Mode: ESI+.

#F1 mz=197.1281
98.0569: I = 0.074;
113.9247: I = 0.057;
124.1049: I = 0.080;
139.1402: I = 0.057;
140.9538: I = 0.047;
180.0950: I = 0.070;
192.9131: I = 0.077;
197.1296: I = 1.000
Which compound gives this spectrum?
Unknown. Observed at 7.6 min.

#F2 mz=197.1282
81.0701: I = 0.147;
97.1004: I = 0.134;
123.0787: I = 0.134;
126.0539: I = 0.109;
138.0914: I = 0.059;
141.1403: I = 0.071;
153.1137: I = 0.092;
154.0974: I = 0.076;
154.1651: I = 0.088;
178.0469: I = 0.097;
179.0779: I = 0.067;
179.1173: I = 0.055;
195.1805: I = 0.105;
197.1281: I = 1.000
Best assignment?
Best ion formula, uncertain: C10H17N2O2+. Observed at 9.2 min.
Peaks: 197.1281: C10H17N2O2+ precursor; 179.1173: C10H15N2O+ loss of H2O; 138.0914: C8H12NO+ loss of C2H5NO; 126.0539: C6H8NO2+ loss of C4H9N; 123.0787: C8H11O+ loss of C2H6N2O; 97.1004: C7H13+ loss of C3H4N2O2; 81.0701: C6H9+ loss of C4H8N2O2

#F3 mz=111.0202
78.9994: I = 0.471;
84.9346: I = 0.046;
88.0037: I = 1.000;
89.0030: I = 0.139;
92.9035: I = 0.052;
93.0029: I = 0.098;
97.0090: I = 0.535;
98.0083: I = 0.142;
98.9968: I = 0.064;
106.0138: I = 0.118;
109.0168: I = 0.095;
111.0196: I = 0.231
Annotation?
Unassigned. Observed at 8.4 min.

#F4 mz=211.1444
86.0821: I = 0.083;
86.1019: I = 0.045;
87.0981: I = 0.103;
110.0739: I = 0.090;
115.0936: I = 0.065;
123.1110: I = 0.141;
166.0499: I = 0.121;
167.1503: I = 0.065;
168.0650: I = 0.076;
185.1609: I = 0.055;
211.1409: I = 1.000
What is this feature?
No confident match or formula. Observed at 9.0 min.

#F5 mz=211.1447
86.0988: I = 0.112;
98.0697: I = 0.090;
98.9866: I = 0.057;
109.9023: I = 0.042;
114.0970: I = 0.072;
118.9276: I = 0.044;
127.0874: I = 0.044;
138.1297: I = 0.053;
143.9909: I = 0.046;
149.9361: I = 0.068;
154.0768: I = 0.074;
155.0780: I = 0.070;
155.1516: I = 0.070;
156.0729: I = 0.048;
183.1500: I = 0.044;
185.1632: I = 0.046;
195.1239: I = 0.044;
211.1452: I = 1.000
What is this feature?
No confident match or formula. Observed at 5.7 min.

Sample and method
Species named by the depositors: Homo sapiens
Mass spectrometer: maXis
Medium: tryptic soy broth
Method: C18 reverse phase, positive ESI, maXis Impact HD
Material: culture supernatant
Strain: Staphylococcus hominis SK119
Extract: SPE, 100% methanol elution
Setting: aerobic
Title: HMP cultures full set
